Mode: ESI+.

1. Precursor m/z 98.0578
56.050 9 C3H6N+ (loss of H3NaO)
56.965 34
80.948 14
83.034 229
98.058 999 precursor
What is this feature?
Ion C3H9NNaO+, likely [M+Na]+ of C3H9NO; structure open. Observed at 0.3 min.
Candidates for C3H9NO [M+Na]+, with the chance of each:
Trimethylamine N-oxide, C[N+](C)(C)[O-], p=43%
1-Amino-2-propanol, CC(O)CN, p=17%
Alaninol, CC(N)CO, p=4%
not listed, p=36%

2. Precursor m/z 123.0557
56.965 42
70.013 20
79.018 116 C5H3O+ (loss of CH4N2)
80.050 107 C5H6N+ (loss of HNCO)
81.053 5
82.945 38
88.023 62
96.044 38 C5H6NO+ (loss of HCN)
100.024 13
106.029 11 C6H4NO+ (loss of NH3)
123.056 999 precursor
Identity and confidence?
Nicotinamide, NC(=O)c1cccnc1; C6H6N2O, [M+H]+. No standard was run. Class: Pyridines and derivatives. Observed at 0.3 min.
Candidates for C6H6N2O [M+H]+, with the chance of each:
Nicotinamide, NC(=O)c1cccnc1, p=92%
not listed, p=8%

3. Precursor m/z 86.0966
53.003 79
56.050 88 C3H6N+ (loss of C2H6)
56.965 32
57.058 245
58.066 115 C3H8N+ (loss of C2H4)
67.055 33
69.034 150
69.070 999 C5H9+ (loss of NH3)
70.065 61 C4H8N+ (loss of CH4)
70.074 62
86.097 962 precursor
What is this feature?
Composition C5H12N+; not identified further. Observed at 0.3 min.

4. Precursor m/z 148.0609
56.050 67 C3H6N+ (loss of C2H4O4)
79.054 60
84.045 999 C4H6NO+ (loss of CH2O2 + H2O)
84.081 166
85.048 55
93.070 33
102.055 286 C4H8NO2+ (loss of CH2O2)
103.054 144
104.053 52
107.049 78
130.050 364 C5H8NO3+ (loss of H2O)
130.087 55
133.032 39
148.061 53 precursor
Which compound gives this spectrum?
glutamic acid, NC(CCC(=O)O)C(=O)O; C5H9NO4, [M+H]+. No standard was run. Observed at 0.5 min.
Candidates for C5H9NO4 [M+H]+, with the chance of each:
glutamic acid, NC(CCC(=O)O)C(=O)O, p=97%
not listed, p=3%

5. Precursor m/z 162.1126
60.081 209 C3H10N+
80.945 9
84.960 199
85.029 58 C4H5O2+ (loss of C3H11NO)
100.025 9
102.092 64 C5H12NO+ (loss of C2H4O2)
102.970 42
103.039 268 C4H7O3+ (loss of C3H9N)
104.043 11
116.967 17
120.981 21
139.983 47
143.997 20
162.113 999 precursor
What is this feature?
Composition C7H16NO3+; not identified further. Class: Organonitrogen compounds. Observed at 0.6 min.

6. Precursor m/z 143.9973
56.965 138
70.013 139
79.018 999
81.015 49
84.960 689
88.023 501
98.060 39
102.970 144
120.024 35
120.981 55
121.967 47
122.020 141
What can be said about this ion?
Unassigned. Observed at 0.8 min.

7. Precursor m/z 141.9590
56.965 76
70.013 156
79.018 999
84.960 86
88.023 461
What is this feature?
Not annotated. Observed at 0.9 min.

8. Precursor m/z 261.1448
84.045 332 C4H6NO+
86.097 999 C5H12N+
87.100 43
90.977 84
98.984 42
130.050 146 C5H8NO3+
132.102 617 C6H14NO2+
133.105 62
198.113 129 C10H16NO3+ (loss of CH5NO2)
237.909 56
244.093 69
244.118 141 C11H18NO5+ (loss of NH3)
261.145 153 precursor
What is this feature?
Putatively gamma-Glutamylleucine (C11H20N2O5, [M+H]+): CC(C)CC(NC(=O)CCC(N)C(=O)O)C(=O)O A positional isomer or stereoisomer could give the same spectrum. Observed at 1.1 min.

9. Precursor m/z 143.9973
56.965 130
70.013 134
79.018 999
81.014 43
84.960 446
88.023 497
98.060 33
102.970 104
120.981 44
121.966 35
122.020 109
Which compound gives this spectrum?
No annotation. Observed at 1.1 min.

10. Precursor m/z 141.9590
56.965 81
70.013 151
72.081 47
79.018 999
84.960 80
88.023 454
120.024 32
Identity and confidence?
No confident match or formula. Observed at 1.1 min.

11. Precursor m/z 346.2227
80.948 37
84.081 61 C5H10N+
102.092 999 C5H12NO+
103.095 34
123.117 201 C9H15+
136.062 67
346.223 526 precursor
Identity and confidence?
Ion C17H32NO6+, likely [M+H]+ of C17H31NO6; structure open. Observed at 1.1 min.
Candidates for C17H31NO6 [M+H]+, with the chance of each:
CC1(C)CC(OC(=O)CCC(=O)OCCO)CC(C)(C)N1CCO (in silico), p=16%
CC1(C)CC(OCCOC(=O)CCC(=O)O)CC(C)(C)N1CCO (in silico), p=5%
not listed, p=79%

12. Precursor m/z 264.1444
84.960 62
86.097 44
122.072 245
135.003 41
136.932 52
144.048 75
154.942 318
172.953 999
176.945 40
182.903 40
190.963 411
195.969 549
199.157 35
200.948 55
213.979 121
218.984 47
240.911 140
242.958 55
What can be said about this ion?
No annotation. Observed at 1.2 min.

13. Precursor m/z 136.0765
81.070 54 C6H9+ (loss of C2HNO)
87.004 55
91.054 999 C7H7+ (loss of CH3NO)
92.058 59
94.012 112
94.040 100
94.065 83 C6H8N+ (loss of C2H2O)
95.060 63
110.035 102
110.060 73 C6H8NO+ (loss of C2H2)
113.964 62
114.971 200
118.065 177 C8H8N+ (loss of H2O)
119.036 116
119.050 68 C8H7O+ (loss of NH3)
120.045 71 C7H6NO+ (loss of CH4)
131.975 47
136.076 323 precursor
Which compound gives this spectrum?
Composition C8H10NO+; not identified further. Observed at 1.3 min.

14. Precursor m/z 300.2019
89.060 999 C4H9O2+ from *CCOCCO
90.063 43
133.086 510 C6H13O3+ from *CCOCCOCCO
134.090 32
177.113 144
237.909 69
239.149 30
283.175 374 C12H27O7+ (loss of NH3)
284.179 44
What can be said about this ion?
Hexaethylene glycol, OCCOCCOCCOCCOCCOCCO; C12H26O7, [M+NH4]+. No standard was run. Class: Organooxygen compounds. Observed at 1.5 min.
Candidates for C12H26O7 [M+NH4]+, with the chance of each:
Hexaethylene glycol, OCCOCCOCCOCCOCCOCCO, p=93%
not listed, p=7%

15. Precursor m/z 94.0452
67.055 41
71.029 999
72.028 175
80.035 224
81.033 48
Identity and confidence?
Unknown. Observed at 1.5 min.

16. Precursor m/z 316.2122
62.060 54 C2H8NO+
81.070 49 C6H9+
84.081 30
102.092 999 C5H12NO+
103.095 54
115.039 41 C5H7O3+
123.117 204 C9H15+
128.107 36
316.212 377 precursor
Identity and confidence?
Ion C16H30NO5+, likely [M+H]+ of C16H29NO5; structure open. Observed at 1.7 min.
Candidates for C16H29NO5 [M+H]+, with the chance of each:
COC(=O)CCC(=O)OCCN1C(C)(C)CC(O)CC1(C)C, p=11%
CC1(C)CC(OC(=O)CCCC(=O)O)CC(C)(C)N1CCO (in silico), p=3%
COC(=O)CCC(=O)OC1CC(C)(C)N(CCO)C(C)(C)C1 (in silico), p=3%
not listed, p=83%

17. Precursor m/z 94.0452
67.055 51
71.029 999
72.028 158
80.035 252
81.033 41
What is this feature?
No annotation. Observed at 1.7 min.

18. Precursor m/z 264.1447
62.061 157 C2H8NO+
81.070 49 C6H9+
84.081 44 C5H10N+
85.029 999 C4H5O2+
91.912 56
102.092 784 C5H12NO+
105.034 38
122.072 186
123.117 253 C9H15+
145.050 48 C6H9O4+
154.942 103
172.953 306
176.946 45
182.903 40
190.964 107
195.969 118
207.066 151
240.910 39
What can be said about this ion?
[M+H]+ of CAR 4:0;O2, C11H21NO6 (rule-based lipid annotation). Observed at 1.8 min.

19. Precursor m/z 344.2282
86.097 66
89.060 999 C4H9O2+ from *CCOCCO
90.063 48
133.086 615 C6H13O3+ from *CCOCCOCCO
134.090 42
177.113 134 C8H17O4+ from *CCOCCOCCOCCO
327.202 241 C14H31O8+ (loss of NH3)
328.205 47
Best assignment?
heptaethylene glycol, OCCOCCOCCOCCOCCOCCOCCO; C14H30O8, [M+NH4]+. No standard was run. Class: Organooxygen compounds. Observed at 1.8 min.
Candidates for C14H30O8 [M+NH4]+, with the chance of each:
heptaethylene glycol, OCCOCCOCCOCCOCCOCCOCCO, p=96%
not listed, p=4%

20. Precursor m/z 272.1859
58.066 999 C3H8N+
59.069 35
81.070 89 C6H9+
84.081 70 C5H10N+
115.039 52 C5H7O3+
123.117 259 C9H15+
140.144 91 C9H18N+
232.929 33
272.186 848 precursor
What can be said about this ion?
Ion C14H26NO4+, likely [M+H]+ of C14H25NO4; structure open. Class: Fatty Acyls. Observed at 1.8 min.
Candidates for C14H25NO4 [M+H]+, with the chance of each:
COC(=O)CCC(=O)OC1CC(C)(C)NC(C)(C)C1, p=25%
CC1(C)CC(OC(=O)CCCC(=O)O)CC(C)(C)N1, p=23%
CC(CC(=O)OC1CC(C)(C)NC(C)(C)C1)C(=O)O, p=4%
not listed, p=48%

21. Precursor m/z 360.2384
62.060 101 C2H8NO+
70.066 94 C4H8N+
72.081 45 C4H10N+
81.070 85 C6H9+
84.081 96 C5H10N+
86.097 65 C5H12N+
102.092 588 C5H12NO+
103.095 38
106.087 85 C4H12NO2+
115.039 75 C5H7O3+
120.081 41 C8H10N+
123.117 256 C9H15+
146.118 842 C7H16NO2+
147.121 60
159.065 245 C7H11O4+
220.118 106 C9H18NO5+
260.149 252 C12H22NO5+
360.239 999 precursor
Which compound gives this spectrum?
Ion C18H34NO6+, likely [M+H]+ of C18H33NO6; structure open. Class: Fatty Acyls. Observed at 2.0 min.
Candidates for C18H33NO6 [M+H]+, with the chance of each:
COC(=O)CCC(=O)OCCOCCN1C(C)(C)CC(O)CC1(C)C (in silico), p=13%
COC(=O)CCC(=O)OC1CC(C)(C)N(OCC(C)(C)O)C(C)(C)C1, p=7%
not listed, p=80%

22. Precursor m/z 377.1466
57.034 59 C3H5O+
69.034 93 C4H5O+
70.065 65
71.049 31 C4H7O+
75.044 31 C3H7O2+
81.034 52 C5H5O+
86.097 61
99.044 76 C5H7O2+
172.087 76 C10H10N3+
216.077 64 C11H10N3O2+
243.088 999 C12H11N4O2+
244.091 120
359.136 30 C17H19N4O5+ (loss of H2O)
377.146 887 precursor
Which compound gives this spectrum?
[M+H]+ of C17H20N4O6. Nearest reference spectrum Riboflavin, Cc1cc2nc3c(=O)[nH]c(=O)nc-3n(CC(O)C(O)C(O)CO)c2cc1C; the fit is partial, so an isomer is as likely. Class: Pteridines and derivatives. Observed at 2.0 min.

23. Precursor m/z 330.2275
76.076 82 C3H10NO+
81.070 80 C6H9+
84.081 69 C5H10N+
115.039 51 C5H7O3+
116.107 999 C6H14NO+
117.111 65
123.117 261 C9H15+
142.123 39
330.228 352 precursor
What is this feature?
Ion C17H32NO5+, likely [M+H]+ of C17H31NO5; structure open. Class: Fatty Acyls. Observed at 2.1 min.
Candidates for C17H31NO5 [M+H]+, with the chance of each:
COCCN1C(C)(C)CC(OC(=O)CCCC(=O)O)CC1(C)C (in silico), p=9%
COCCN1C(C)(C)CC(OC(=O)CCC(=O)OC)CC1(C)C (in silico), p=6%
not listed, p=85%

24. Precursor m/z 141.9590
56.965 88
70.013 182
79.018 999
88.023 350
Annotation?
No annotation. Observed at 2.1 min.

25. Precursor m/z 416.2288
70.065 57 C4H8N+
81.070 113 C6H9+
84.081 123 C5H10N+
86.097 94 C5H12N+
102.091 86 C5H12NO+
110.071 74
115.039 79 C5H7O3+
123.117 367 C9H15+
124.121 38
136.076 60 C8H10NO+
145.050 271 C6H9O4+
159.065 86 C7H11O4+
162.076 56 C6H12NO4+
202.108 999 C9H16NO4+
203.112 101
216.123 313 C10H18NO4+
217.127 46
416.228 414 precursor
What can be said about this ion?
Ion C20H34NO8+, likely [M+H]+ of C20H33NO8; structure open. Observed at 2.1 min.

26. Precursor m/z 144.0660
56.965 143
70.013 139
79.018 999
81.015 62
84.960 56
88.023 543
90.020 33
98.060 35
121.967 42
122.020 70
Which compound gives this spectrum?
Unknown. Observed at 2.2 min.

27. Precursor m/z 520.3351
70.065 87
86.097 44
87.044 77 C4H7O2+
89.060 999 C4H9O2+
90.063 50
127.087 47
131.071 31
133.086 628 C6H13O3+
134.090 48
177.113 145 C8H17O4+
503.307 47 C22H47O12+ (loss of NH3)
Best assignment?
Composition C22H50NO12+; not identified further. Class: Organooxygen compounds. Observed at 2.3 min.

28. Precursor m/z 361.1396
90.977 66
178.087 110 C10H12NO2+
199.124 77 C13H15N2+
200.095 63
213.103 81 C13H13N2O+
227.118 154 C14H15N2O+
255.113 394 C15H15N2O2+
256.118 76
273.124 999 C15H17N2O3+ (loss of C3H4O3)
274.127 186
283.108 337 C16H15N2O3+ (loss of C2H6O3)
284.111 73
301.119 510 C16H17N2O4+ (loss of C2H4O2)
302.123 85
315.134 95 C17H19N2O4+ (loss of CH2O2)
333.145 202 C17H21N2O5+ (loss of CO)
343.129 138 C18H19N2O5+ (loss of H2O)
361.140 334 precursor
Best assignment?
Ion C18H21N2O6+, likely [M+H]+ of C18H20N2O6; structure open. Observed at 2.4 min.
Candidates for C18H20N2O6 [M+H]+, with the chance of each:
CC1=C(CCC(=O)O)C(=Cc2[nH]c(C=O)c(C)c2CCC(=O)O)NC1=O (in silico), p=9%
Cc1c(-c2[nH]c(C=O)c(CCC(=O)O)c2C)[nH]c(C=O)c1CCC(=O)O (in silico), p=3%
Cc1c(C=O)[nH]c(-c2[nH]c(C=O)c(C)c2CCC(=O)O)c1CCC(=O)O (in silico), p=3%
not listed, p=85%

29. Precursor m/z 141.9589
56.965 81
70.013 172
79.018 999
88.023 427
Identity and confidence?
Unassigned. Observed at 2.5 min.

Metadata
Source: Mus musculus
Instrument: Q Exactive
Study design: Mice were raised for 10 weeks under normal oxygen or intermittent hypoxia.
Material: aorta
Dataset: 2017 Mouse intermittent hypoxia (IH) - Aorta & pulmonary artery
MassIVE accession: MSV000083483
